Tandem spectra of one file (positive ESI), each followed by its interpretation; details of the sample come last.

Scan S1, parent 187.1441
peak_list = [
    (187.144,1000,"precursor"),
    (86.096,446,"C5H12N+"),
    (145.133,344,"C7H17N2O+ loss of C2H2O"),
    (128.108,176,"C7H14NO+ loss of C2H5NO"),
    (109.065,123,"C7H9O+ loss of C2H10N2O"),
    (119.978,107),
    (127.097,93),
    (141.087,86),
    (95.086,79,"C7H11+ loss of C2H8N2O2"),
    (125.975,79),
    (146.967,77),
    (154.020,63),
    (127.999,60),
    (146.113,58),
    (91.055,56),
    (157.033,51),
    (169.071,44)
]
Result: Likely formula C9H18N2O2 ([M+H]+, ion C9H19N2O2+). (p = 0.95). RT 0.7 min.
Possible structures for C9H18N2O2 [M+H]+ (probability): N-(5-acetamidopentyl)acetamide, CC(=O)NCCCCCNC(C)=O: 0.42; N-(4-acetamidopentyl)acetamide, CC(=O)NCCCC(C)NC(C)=O: 0.05; something else: 0.53

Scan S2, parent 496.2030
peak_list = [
    (185.082,1000,"C12H11NO+•"),
    (281.103,164),
    (125.061,148),
    (197.082,135),
    (227.093,131,"C14H13NO2+•"),
    (153.054,127,"C8H9O3+"),
    (194.057,119,"C10H10O4+•"),
    (133.047,114),
    (166.066,108),
    (267.119,89),
    (311.113,89),
    (170.059,87,"C11H8NO+"),
    (209.080,79,"C11H13O4+"),
    (228.096,77),
    (374.079,77),
    (267.031,73),
    (405.668,73),
    (137.029,67),
    (192.046,67),
    (182.056,64),
    (211.055,64),
    (285.084,64)
]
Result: Ion formula C20H34NO13+; adduct and structure open. (p = 0.96). RT 2.0 min.

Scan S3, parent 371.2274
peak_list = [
    (371.227,1000,"precursor"),
    (133.086,951,"C6H13O3+"),
    (89.060,875,"C4H9O2+"),
    (177.111,505),
    (179.107,125,"C11H15O2+"),
    (327.202,125),
    (121.065,101,"C8H9O+"),
    (283.175,93,"C12H27O7+ loss of C4H8O2"),
    (178.125,69),
    (369.155,61),
    (181.050,55,"C9H9O4+"),
    (251.187,54),
    (161.094,51),
    (329.197,49),
    (158.101,46),
    (175.091,46),
    (167.067,45),
    (131.093,44),
    (177.013,41),
    (331.653,41),
    (87.043,40),
    (130.066,40)
]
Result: Ion formula C16H35O9+; adduct and structure open. (p = 0.96). RT 2.3 min.

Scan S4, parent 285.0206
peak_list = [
    (156.011,1000,"C6H6NO2S+ from *S(=O)(=O)c1ccc(N)cc1"),
    (285.020,467,"precursor"),
    (108.044,201,"C6H6NO+"),
    (92.049,151,"C6H6N+ from *c1ccc(N)cc1"),
    (283.153,72),
    (157.013,60),
    (130.016,47,"C4H5ClN3+ from *Nc1ccc(Cl)nn1")
]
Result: Sulfachloropyridazine, Nc1ccc(S(=O)(=O)Nc2ccc(Cl)nn2)cc1; C10H9ClN4O2S, [M+H]+. No standard was run. Class: Benzene and substituted derivatives. (p = 0.91). RT 2.5 min.
Possible structures for C10H9ClN4O2S [M+H]+ (probability): Sulfachloropyridazine, Nc1ccc(S(=O)(=O)Nc2ccc(Cl)nn2)cc1: 0.91; Sulfaclozine, Nc1ccc(S(=O)(=O)Nc2cncc(Cl)n2)cc1: 0.04; something else: 0.05

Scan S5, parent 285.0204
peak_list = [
    (156.011,1000,"C6H6NO2S+ from *S(=O)(=O)c1ccc(N)cc1"),
    (285.020,478,"precursor"),
    (108.044,207,"C6H6NO+"),
    (92.050,107,"C6H6N+ from *c1ccc(N)cc1"),
    (157.013,66),
    (283.151,36),
    (130.015,33)
]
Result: Sulfachloropyridazine, Nc1ccc(S(=O)(=O)Nc2ccc(Cl)nn2)cc1; C10H9ClN4O2S, [M+H]+. No standard was run. Class: Benzene and substituted derivatives. (p = 0.91). RT 2.5 min.
Possible structures for C10H9ClN4O2S [M+H]+ (probability): Sulfachloropyridazine, Nc1ccc(S(=O)(=O)Nc2ccc(Cl)nn2)cc1: 0.91; Sulfaclozine, Nc1ccc(S(=O)(=O)Nc2cncc(Cl)n2)cc1: 0.04; something else: 0.05

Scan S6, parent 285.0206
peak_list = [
    (156.011,1000,"C6H6NO2S+"),
    (285.020,559,"precursor"),
    (108.044,161,"C6H6NO+"),
    (92.049,137,"C6H6N+"),
    (157.014,52),
    (130.016,35,"C4H5ClN3+")
]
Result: [M+H]+, C10H9ClN4O2S, Nc1ccc(S(=O)(=O)Nc2ccc(Cl)nn2)cc1, Sulfachloropyridazine [level 2] Alternative with the same formula: Sulfaclozine (Nc1ccc(S(=O)(=O)Nc2cncc(Cl)n2)cc1). Belongs to Benzenoids / Benzene and substituted derivatives. RT 2.6 min.

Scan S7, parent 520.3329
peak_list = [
    (520.334,1000,"precursor"),
    (503.305,994,"C22H47O12+ loss of NH3"),
    (133.086,567,"C6H13O3+"),
    (89.059,492,"C4H9O2+"),
    (177.112,255,"C8H17O4+"),
    (504.307,213),
    (221.140,55),
    (87.045,47,"C4H7O2+"),
    (505.310,46)
]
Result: C22H46O12, [M+NH4]+: undecaethylene glycol or an isomer (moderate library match). OCCOCCOCCOCCOCCOCCOCCOCCOCCOCCOCCO. Class: Organic oxygen compounds / Organooxygen compounds. RT 2.6 min.

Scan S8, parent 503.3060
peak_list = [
    (133.085,1000,"C6H13O3+ from *CCOCCOCCO"),
    (503.307,947,"precursor"),
    (89.060,723,"C4H9O2+ from *CCOCCO"),
    (177.112,532,"C8H17O4+ from *CCOCCOCCOCCO"),
    (221.141,204),
    (265.164,103,"C12H25O6+ from *CCOCCOCCOCCOCCOCCO"),
    (134.089,87),
    (327.198,83),
    (459.284,74),
    (87.043,71,"C4H7O2+"),
    (283.178,60),
    (239.148,56,"C10H23O6+ from *OCCOCCOCCOCCOCCO"),
    (131.072,55),
    (107.070,54,"C4H11O3+ from *OCCOCCO"),
    (267.157,52,"C15H23O4+"),
    (460.287,43),
    (353.216,38),
    (291.121,35),
    (371.229,34),
    (415.260,34),
    (178.109,33),
    (219.123,31)
]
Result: undecaethylene glycol, OCCOCCOCCOCCOCCOCCOCCOCCOCCOCCOCCO; C22H46O12, [M+H]+. No standard was run. Class: Organooxygen compounds. (p = 0.95). RT 2.6 min.
Possible structures for C22H46O12 [M+H]+ (probability): undecaethylene glycol, OCCOCCOCCOCCOCCOCCOCCOCCOCCOCCOCCO: 0.95; something else: 0.05

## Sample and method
Sample origin: Homo sapiens
MS platform: maXis
Sample: material: feces
Data set: Danone fermentation study
Keywords: fecal, fermentation, fermented foods
Accession: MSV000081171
